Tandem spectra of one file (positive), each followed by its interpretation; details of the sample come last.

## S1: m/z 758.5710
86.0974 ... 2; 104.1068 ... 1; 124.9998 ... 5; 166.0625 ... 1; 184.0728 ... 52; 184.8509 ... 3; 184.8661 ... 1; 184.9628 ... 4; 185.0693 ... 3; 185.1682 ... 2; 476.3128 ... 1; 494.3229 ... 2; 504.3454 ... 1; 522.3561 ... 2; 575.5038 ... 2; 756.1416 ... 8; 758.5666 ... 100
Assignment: Fragments are those of a phosphatidylcholine. Mass fits PC 34:2, C42H80NO8P, as [M+H]+. Eluted at 6.3 min.
Assigned peaks: 86.0974: C5H12N+ | 124.9998: C2H6O4P+ | 184.0728: C5H15NO4P+ | 522.3561: C26H53NO7P+ | 758.5666: precursor

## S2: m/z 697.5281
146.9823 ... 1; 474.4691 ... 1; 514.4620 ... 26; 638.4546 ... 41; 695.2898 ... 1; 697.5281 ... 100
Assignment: [M+Na]+ of SM 32:1;O2, C37H75N2O6P. Estimated probability 0.96. Eluted at 5.3 min.
Assigned peaks: 638.4546: C34H66NNaO6P+ (loss of C3H9N) | 697.5281: precursor

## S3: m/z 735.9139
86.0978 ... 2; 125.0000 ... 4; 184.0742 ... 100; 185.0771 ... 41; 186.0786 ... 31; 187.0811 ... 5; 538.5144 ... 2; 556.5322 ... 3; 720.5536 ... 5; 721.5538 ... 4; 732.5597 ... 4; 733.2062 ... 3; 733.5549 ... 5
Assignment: Not annotated. Eluted at 6.2 min.

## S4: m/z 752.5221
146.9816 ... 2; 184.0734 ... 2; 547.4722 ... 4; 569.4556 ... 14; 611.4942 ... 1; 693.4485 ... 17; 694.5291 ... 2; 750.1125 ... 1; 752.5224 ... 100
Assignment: Likely formula C40H76NO8P ([M+Na]+, ion C40H76NNaO8P+). Class: Glycerophospholipids. Estimated probability 0.98. Eluted at 5.8 min.
Assigned peaks: 146.9816: C2H5NaO4P+ | 693.4485: C37H67NaO8P+ (loss of C3H9N) | 752.5224: precursor

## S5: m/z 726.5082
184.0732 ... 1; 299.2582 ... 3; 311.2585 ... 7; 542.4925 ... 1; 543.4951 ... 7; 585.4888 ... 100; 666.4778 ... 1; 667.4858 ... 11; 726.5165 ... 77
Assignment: PE 35:4, C40H72NO8P, [M+H]+; phosphatidylethanolamine by its class-specific fragments. Eluted at 6.1 min.
Assigned peaks: 311.2585: C19H35O3+ | 585.4888: C38H65O4+ (loss of C2H8NO4P) | 726.5165: precursor

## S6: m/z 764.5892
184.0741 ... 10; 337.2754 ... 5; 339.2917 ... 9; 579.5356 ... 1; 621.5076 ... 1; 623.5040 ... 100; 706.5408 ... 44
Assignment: No annotation. Eluted at 6.1 min.

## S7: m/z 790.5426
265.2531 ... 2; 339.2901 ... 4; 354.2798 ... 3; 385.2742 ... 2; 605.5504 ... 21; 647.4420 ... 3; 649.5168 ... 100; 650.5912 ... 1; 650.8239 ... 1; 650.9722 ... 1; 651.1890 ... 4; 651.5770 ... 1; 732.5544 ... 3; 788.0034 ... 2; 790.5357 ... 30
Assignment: PE 40:7, C45H76NO8P, [M+H]+; phosphatidylethanolamine by its class-specific fragments. Sum composition; the individual chains are not resolved. Eluted at 6.4 min.
Assigned peaks: 605.5504: C39H73O4+ (loss of C6H4NO4P) | 790.5357: precursor

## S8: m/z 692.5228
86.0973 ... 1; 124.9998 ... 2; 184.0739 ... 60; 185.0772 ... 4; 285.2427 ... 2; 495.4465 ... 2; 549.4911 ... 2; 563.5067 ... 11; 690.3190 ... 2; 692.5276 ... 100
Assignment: phosphatidylcholine; PC 29:0; C37H74NO8P; [M+H]+. Only the total of carbons and double bonds is known. Eluted at 5.8 min.
Assigned peaks: 184.0739: C5H15NO4P+ | 563.5067: C36H67O4+ (loss of CH8NO4P) | 692.5276: precursor

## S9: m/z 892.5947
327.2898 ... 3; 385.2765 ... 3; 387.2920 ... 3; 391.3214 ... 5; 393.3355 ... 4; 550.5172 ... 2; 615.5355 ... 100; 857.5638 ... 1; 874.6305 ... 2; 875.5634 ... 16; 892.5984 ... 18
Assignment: PI 37:3, C46H83O13P, [M+NH4]+; phosphatidylinositol by its class-specific fragments. Eluted at 5.9 min.
Assigned peaks: 391.3214: C25H43O3+ | 393.3355: C25H45O3+ | 615.5355: C40H71O4+ | 875.5634: C46H84O13P+ (loss of NH3) | 892.5984: precursor

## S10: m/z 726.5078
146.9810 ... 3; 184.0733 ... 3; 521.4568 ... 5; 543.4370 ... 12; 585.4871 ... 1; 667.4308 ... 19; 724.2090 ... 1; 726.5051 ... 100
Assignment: [M+Na]+ of PC 30:1, C38H74NO8P. Estimated probability 0.98. Eluted at 5.6 min.
Assigned peaks: 146.9810: C2H5NaO4P+ | 667.4308: C35H65NaO8P+ (loss of C3H9N) | 726.5051: precursor

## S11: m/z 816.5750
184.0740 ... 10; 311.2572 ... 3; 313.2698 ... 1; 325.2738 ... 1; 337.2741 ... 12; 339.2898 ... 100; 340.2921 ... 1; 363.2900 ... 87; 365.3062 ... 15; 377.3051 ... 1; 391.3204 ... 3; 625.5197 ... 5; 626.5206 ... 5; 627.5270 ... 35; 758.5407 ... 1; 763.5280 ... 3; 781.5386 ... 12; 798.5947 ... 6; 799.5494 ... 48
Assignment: Likely formula C44H79O10P ([M+NH4]+, ion C44H83NO10P+). Estimated probability 0.97. Eluted at 5.5 min.
Assigned peaks: 184.0740: C5H15NO4P+ | 337.2741: C21H37O3+ | 339.2898: C21H39O3+ | 363.2900: C23H39O3+ | 365.3062: C23H41O3+ | 781.5386: C44H78O9P+ (loss of H2O + NH3) | 799.5494: C44H80O10P+ (loss of NH3)

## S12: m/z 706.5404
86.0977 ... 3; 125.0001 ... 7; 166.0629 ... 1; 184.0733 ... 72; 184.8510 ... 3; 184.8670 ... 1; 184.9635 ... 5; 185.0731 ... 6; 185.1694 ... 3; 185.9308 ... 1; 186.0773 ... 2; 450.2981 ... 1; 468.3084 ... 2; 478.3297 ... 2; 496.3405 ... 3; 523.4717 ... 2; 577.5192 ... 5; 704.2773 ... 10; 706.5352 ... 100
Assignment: Level 3: PC 30:0 | C38H76NO8P | [M+H]+. May be an in-source fragment of S6. Eluted at 6.1 min.
Assigned peaks: 86.0977: C5H12N+ | 125.0001: C2H6O4P+ | 184.0733: C5H15NO4P+ | 577.5192: C37H69O4+ (loss of CH8NO4P) | 706.5352: precursor

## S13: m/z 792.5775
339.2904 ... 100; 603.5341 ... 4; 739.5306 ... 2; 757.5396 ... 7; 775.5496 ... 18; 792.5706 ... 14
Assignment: Likely formula C42H79O10P ([M+NH4]+, ion C42H83NO10P+). Class: Glycerophospholipids. Estimated probability 0.97. Eluted at 5.7 min.
Assigned peaks: 339.2904: C21H39O3+ | 603.5341: C39H71O4+ (loss of C3H12NO6P) | 757.5396: C42H78O9P+ (loss of H2O + NH3) | 775.5496: C42H80O10P+ (loss of NH3) | 792.5706: precursor

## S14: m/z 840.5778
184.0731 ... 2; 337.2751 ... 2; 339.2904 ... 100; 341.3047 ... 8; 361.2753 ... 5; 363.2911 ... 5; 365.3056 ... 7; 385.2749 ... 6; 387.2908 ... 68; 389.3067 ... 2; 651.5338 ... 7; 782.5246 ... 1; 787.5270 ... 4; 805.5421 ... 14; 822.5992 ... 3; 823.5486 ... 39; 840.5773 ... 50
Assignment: Likely formula C46H79O10P ([M+NH4]+, ion C46H83NO10P+). Class: Glycerophospholipids. Estimated probability 0.99. Eluted at 5.5 min.
Assigned peaks: 339.2904: C21H39O3+ | 341.3047: C21H41O3+ | 361.2753: C23H37O3+ | 363.2911: C23H39O3+ | 365.3056: C23H41O3+ | 387.2908: C25H39O3+ | 787.5270: C46H76O8P+ (loss of 2 H2O + NH3) | 805.5421: C46H78O9P+ (loss of H2O + NH3) | 823.5486: C46H80O10P+ (loss of NH3) | 840.5773: precursor

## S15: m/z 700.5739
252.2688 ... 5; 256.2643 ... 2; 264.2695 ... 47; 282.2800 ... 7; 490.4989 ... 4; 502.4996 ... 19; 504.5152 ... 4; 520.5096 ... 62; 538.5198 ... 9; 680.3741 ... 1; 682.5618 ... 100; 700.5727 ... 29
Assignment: Fragments are those of a hexosylceramide. Mass fits HexCer 18:1;O2/16:0, C40H77NO8, as [M+H]+. Eluted at 6.2 min.
Assigned peaks: 252.2688: C17H34N+ | 264.2695: C18H34N+ | 282.2800: C18H36NO+ | 502.4996: C34H64NO+ (loss of C6H14O7) | 504.5152: C34H66NO+ (loss of C6H12O7) | 520.5096: C34H66NO2+ (loss of C6H12O6) | 538.5198: C34H68NO3+ (loss of C6H10O5) | 682.5618: C40H76NO7+ (loss of H2O) | 700.5727: precursor

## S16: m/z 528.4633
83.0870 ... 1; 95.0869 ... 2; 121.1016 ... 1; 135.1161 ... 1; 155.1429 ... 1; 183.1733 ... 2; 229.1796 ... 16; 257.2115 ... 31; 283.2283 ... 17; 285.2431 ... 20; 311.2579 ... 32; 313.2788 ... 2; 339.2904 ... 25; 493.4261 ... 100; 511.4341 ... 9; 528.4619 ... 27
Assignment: diacylglycerol; DG 28:1; C31H58O5; [M+NH4]+. Eluted at 6.3 min.
Assigned peaks: 229.1796: C13H25O3+ | 257.2115: C15H29O3+ | 283.2283: C17H31O3+ | 285.2431: C17H33O3+ | 311.2579: C19H35O3+ | 339.2904: C21H39O3+ (loss of C10H23NO2) | 493.4261: C31H57O4+ (loss of H2O + NH3) | 511.4341: C31H59O5+ (loss of NH3) | 528.4619: precursor

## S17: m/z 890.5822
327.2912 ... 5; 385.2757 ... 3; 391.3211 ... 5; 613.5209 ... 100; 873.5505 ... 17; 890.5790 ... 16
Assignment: Likely formula C46H81O13P ([M+NH4]+, ion C46H85NO13P+). Class: Glycerophospholipids. Estimated probability 0.99. Eluted at 5.5 min.
Assigned peaks: 327.2912: C20H39O3+ | 391.3211: C25H43O3+ | 613.5209: C40H69O4+ | 873.5505: C46H82O13P+ (loss of NH3) | 890.5790: precursor

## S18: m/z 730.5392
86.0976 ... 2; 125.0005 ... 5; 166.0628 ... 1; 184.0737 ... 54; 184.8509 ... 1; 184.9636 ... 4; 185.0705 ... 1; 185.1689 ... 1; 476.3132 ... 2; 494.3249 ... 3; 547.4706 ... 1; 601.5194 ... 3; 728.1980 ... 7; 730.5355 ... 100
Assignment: Level 3: PC 32:2 | C40H76NO8P | [M+H]+. Eluted at 5.8 min.
Assigned peaks: 86.0976: C5H12N+ | 125.0005: C2H6O4P+ | 184.0737: C5H15NO4P+ | 494.3249: C24H49NO7P+ | 601.5194: C39H69O4+ (loss of CH8NO4P) | 730.5355: precursor

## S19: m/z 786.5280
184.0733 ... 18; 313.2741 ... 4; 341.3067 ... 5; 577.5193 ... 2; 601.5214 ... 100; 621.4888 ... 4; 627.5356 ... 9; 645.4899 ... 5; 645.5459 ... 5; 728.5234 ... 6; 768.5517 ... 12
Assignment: PS 36:3, C42H76NO10P, [M+H]+; phosphatidylserine by its class-specific fragments. Only the total of carbons and double bonds is known. Eluted at 5.8 min.
Assigned peaks: 313.2741: C19H37O3+ | 341.3067: C21H41O3+ | 601.5214: C39H69O4+ (loss of C3H8NO6P) | 627.5356: C41H71O4+ (loss of CH6NO6P) | 645.5459: C41H73O5+ (loss of CH4NO5P) | 728.5234: C40H75NO8P+ (loss of C2H2O2)

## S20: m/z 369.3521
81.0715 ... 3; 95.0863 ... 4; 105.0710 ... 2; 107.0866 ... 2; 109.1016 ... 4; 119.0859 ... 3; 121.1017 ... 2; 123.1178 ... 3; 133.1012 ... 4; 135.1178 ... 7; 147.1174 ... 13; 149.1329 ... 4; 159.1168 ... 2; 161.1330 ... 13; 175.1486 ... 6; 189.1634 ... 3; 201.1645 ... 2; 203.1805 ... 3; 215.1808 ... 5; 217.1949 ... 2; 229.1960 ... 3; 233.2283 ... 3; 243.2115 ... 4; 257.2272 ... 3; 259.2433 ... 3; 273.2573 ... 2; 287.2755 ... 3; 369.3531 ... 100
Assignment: Ion formula C27H45+; adduct and structure open. Class: Steroids and steroid derivatives. Estimated probability 1.00. Eluted at 6.1 min.
Assigned peaks: 95.0863: C7H11+ | 105.0710: C8H9+ | 107.0866: C8H11+ | 109.1016: C8H13+ | 119.0859: C9H11+ | 121.1017: C9H13+ | 123.1178: C9H15+ | 133.1012: C10H13+ | 135.1178: C10H15+ | 147.1174: C11H15+ | 149.1329: C11H17+ | 159.1168: C12H15+ | 161.1330: C12H17+ | 175.1486: C13H19+ (loss of C14H26) | 189.1634: C14H21+ (loss of C13H24) | 201.1645: C15H21+ (loss of C12H24) | 203.1805: C15H23+ (loss of C12H22) | 215.1808: C16H23+ (loss of C11H22) | 217.1949: C16H25+ (loss of C11H20) | 229.1960: C17H25+ (loss of C10H20) | 233.2283: C17H29+ (loss of C10H16) | 243.2115: C18H27+ (loss of C9H18) | 257.2272: C19H29+ (loss of C8H16) | 259.2433: C19H31+ (loss of C8H14) | 273.2573: C20H33+ (loss of C7H12) | 287.2755: C21H35+ (loss of C6H10) | 369.3531: precursor

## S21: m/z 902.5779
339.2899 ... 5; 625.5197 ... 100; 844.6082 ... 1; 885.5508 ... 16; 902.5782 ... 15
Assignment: Likely formula C47H81O13P ([M+NH4]+, ion C47H85NO13P+). Class: Glycerophospholipids. Estimated probability 1.00. Eluted at 5.4 min.
Assigned peaks: 339.2899: C21H39O3+ | 885.5508: C47H82O13P+ (loss of NH3) | 902.5782: precursor

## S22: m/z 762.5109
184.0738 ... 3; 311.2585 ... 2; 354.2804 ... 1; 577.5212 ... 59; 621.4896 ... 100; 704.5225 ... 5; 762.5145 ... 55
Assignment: [M+H]+ of PE 38:7, C43H72NO8P (rule-based lipid annotation). Eluted at 5.8 min.
Assigned peaks: 577.5212: C37H69O4+ (loss of C6H4NO4P) | 621.4896: C41H65O4+ (loss of C2H8NO4P) | 762.5145: precursor

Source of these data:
Organism or sample type: Homo sapiens
Run details: material: cultured liver cells; method: positive mode QTOF; strain: HepG2
Project: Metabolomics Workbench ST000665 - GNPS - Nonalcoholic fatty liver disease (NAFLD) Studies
Keywords: Metabolomics Workbench, ST000665, MS analysis
